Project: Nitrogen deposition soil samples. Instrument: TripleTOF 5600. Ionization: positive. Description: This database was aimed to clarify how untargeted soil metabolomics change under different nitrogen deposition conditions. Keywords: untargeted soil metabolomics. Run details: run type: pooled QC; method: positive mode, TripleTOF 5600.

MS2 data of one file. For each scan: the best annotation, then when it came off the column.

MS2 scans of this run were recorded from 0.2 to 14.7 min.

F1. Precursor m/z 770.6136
strong (>30%): 590.5453 752.5991 [C44H82NO8+ (loss of H2O)]
medium (5-30%): 304.3032 352.3207 [C22H42NO2+] 409.3879 572.5037 572.5347 572.5565 [C35H74NO4+] 590.5715 [C42H72N+] 608.5734 [C42H74NO+] 681.6353 753.7318 770.6152 [precursor]
weak (<5%): 102.1249 287.2712 [C21H35+] 287.2848 322.3148 382.3193 451.3221 460.2734 681.6638 717.5818
Interpretation: C44H84NO9+; most likely C44H83NO9 as [M+H]+. No structure assigned. Likely class: Sphingolipids. It comes off at 11.41 min.

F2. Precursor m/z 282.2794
strong (>30%): 55.0564 67.0559 69.0715 [C5H9+] 81.0705 [C6H9+] 83.0862 [C6H11+] 93.0707 [C7H9+] 95.0857 [C7H11+] 97.0645 [C6H9O+] 97.1029 109.1013 [C8H13+] 111.0814 [C7H11O+] 111.1158 [C8H15+] 114.0931 121.1002 [C9H13+] 135.1184 [C10H15+] 149.1331 [C11H17+] 247.2419 [C18H31+ (loss of H2O + NH3)] 265.2535 [C18H33O+ (loss of NH3)] 282.2813 [precursor]
medium (5-30%): 57.0707 [C4H9+] 91.0576 177.1634
Interpretation: Composition C18H36NO+; not identified further. Possibly formed in the source. It comes off at 11.01 min.

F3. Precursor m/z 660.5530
strong (>30%): 339.2901 [C21H39O3+] 616.5111 643.4733
medium (5-30%): 89.0610 121.1047 203.1763 265.2715 287.2438 361.2798 592.5219 625.5422 642.6316 660.5537 [precursor]
weak (<5%): 57.0705 79.0577 105.0695 [C8H9+] 131.0676 133.0885 361.2933
Interpretation: Composition C41H74NO5+; not identified further. Likely class: Glycerolipids. It comes off at 11.28 min.

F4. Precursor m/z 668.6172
strong (>30%): 650.6074 [C41H80NO4+ (loss of H2O)] 668.6072
medium (5-30%): 262.2496 280.2609 385.3238 386.3394 403.3674 632.5897 632.6101
weak (<5%): 245.2254 263.2350 298.2727 [C18H36NO2+] 370.3790 385.4051 387.3337 387.3573 402.3560 404.3840 412.3671 602.5787 614.5879 623.6530
Interpretation: C41H82NO5+; most likely C41H81NO5 as [M+H]+. No structure assigned. Likely class: Sphingolipids. It comes off at 12.58 min.

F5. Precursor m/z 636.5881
strong (>30%): 595.4683 618.5824 [C40H76NO3+ (loss of H2O)]
medium (5-30%): 334.3407 352.3327 352.3593 [C23H46NO+] 355.3563 [C23H47O2+] 388.3533 591.4906 600.6027 618.5534 619.6095 636.5949 [precursor]
weak (<5%): 74.0943 102.1288 249.2230 262.2571 304.2625 308.2966 [C20H38NO+] 334.3556 455.2355 619.5906
Interpretation: C40H78NO4+; most likely C40H77NO4 as [M+H]+. No structure assigned. Likely class: Sphingolipids. It comes off at 12.50 min.

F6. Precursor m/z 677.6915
strong (>30%): 677.6897 [precursor]
medium (5-30%): 100.1132 [C6H14N+] 366.3725 [C24H48NO+] 383.3965 [C24H51N2O+] 411.4291 [C26H55N2O+] 642.5780
weak (<5%): 117.1353 243.8536 367.3787 394.3983 395.1869 411.4559 [C28H59O+]
Interpretation: C44H89N2O2+; most likely C44H88N2O2 as [M+H]+. No structure assigned. Likely class: Fatty Acyls. It comes off at 13.18 min.
Structure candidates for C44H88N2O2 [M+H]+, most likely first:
CCCCCCCCCCCCCCCCCCCC(=O)NCCCCCCNC(=O)CCCCCCCCCCCCCCCCC (in silico): 0.16
other: 0.84

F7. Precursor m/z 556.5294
strong (>30%): 538.5156 [C34H68NO3+ (loss of H2O)] 556.5254 [precursor]
medium (5-30%): 264.2713 [C18H34N+] 265.2572 266.2843 [C18H36N+] 270.2804 [C17H36NO+] 282.2774 [C18H36NO+] 300.2924 [C18H38NO2+] 520.5065 [C34H66NO2+ (loss of 2 H2O)] 521.4598
weak (<5%): 60.0464 71.0851 81.0702 95.0840 237.2168 252.2783 256.2668 264.2585 281.0536 285.2368 299.2553 318.2919
Interpretation: Composition C34H70NO4+; not identified further. Likely class: Sphingolipids. It comes off at 11.03 min.

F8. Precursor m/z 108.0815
strong (>30%): 65.0383 [C5H5+ (loss of C2H5N)] 93.0573 108.0793 [precursor]
medium (5-30%): 41.0483 66.0526 67.0423 67.0543 [C5H7+ (loss of C2H3N)] 79.0584 92.0485 [C6H6N+ (loss of CH4)] 106.0631
weak (<5%): 41.0406 77.0412 91.0559
Interpretation: Neutral formula C7H9N ([M+H]+); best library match 2,6-Dimethylpyridine, SMILES Cc1cccc(C)n1. The isomer 3,5-Dimethylpyridine (Cc1cncc(C)c1) fits about as well. (Pyridines and derivatives). It comes off at 11.78 min.

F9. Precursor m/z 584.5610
strong (>30%): 566.5477 [C36H72NO3+ (loss of H2O)] 584.5540
medium (5-30%): 266.2852 280.2994 [C19H38N+] 284.2922 298.3083 [C19H40NO+] 548.5398 [C36H70NO2+ (loss of 2 H2O)]
weak (<5%): 60.0452 [C2H6NO+] 95.0863 [C7H11+] 254.2830 268.2973 286.2701 300.2880 316.3243 [C19H42NO2+] 549.5166 566.5980 567.5527
Interpretation: Level 3: related to Cer 34:0;O2, with +C2H4O (+44.0262 Da). (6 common, 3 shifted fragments) Likely C36H73NO4, observed as [M+H]+. Treat the relationship as a lead only. It comes off at 11.24 min.

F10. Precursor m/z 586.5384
strong (>30%): 89.0600 299.2575 [C18H35O3+] 327.2917 [C20H39O3+] 415.2422 551.5024 [C35H67O4+ (loss of H2O + NH3)] 568.5545 569.4103 569.4319
medium (5-30%): 71.0871 [C5H11+] 85.0986 95.0859 [C7H11+] 107.0481 [C7H7O+] 117.0963 133.0609 133.0844 163.0706 195.0352 199.2015 243.2305 [C15H31O2+] 304.2592 383.3458 586.5436 [precursor]
Interpretation: [M+NH4]+ of DG 15:0_17:0, C35H68O5 (rule-based lipid annotation). Branching and the place of the chain on the backbone are not determined. It comes off at 11.85 min.

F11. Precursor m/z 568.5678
strong (>30%): 550.5558 [C36H72NO2+ (loss of H2O)] 568.5641 [precursor]
medium (5-30%): 256.2558 256.2656 [C16H34NO+] 294.3114 312.3230 326.3416 [C21H44NO+] 532.5492 [C36H70NO+ (loss of 2 H2O)]
weak (<5%): 95.0841 97.1043 109.1018 [C8H13+] 111.1197 178.1572 242.2463 284.2905 316.3236 330.3345 532.5275
Interpretation: C36H74NO3+; most likely C36H73NO3 as [M+H]+. No structure assigned. Likely class: Sphingolipids. It comes off at 11.99 min.
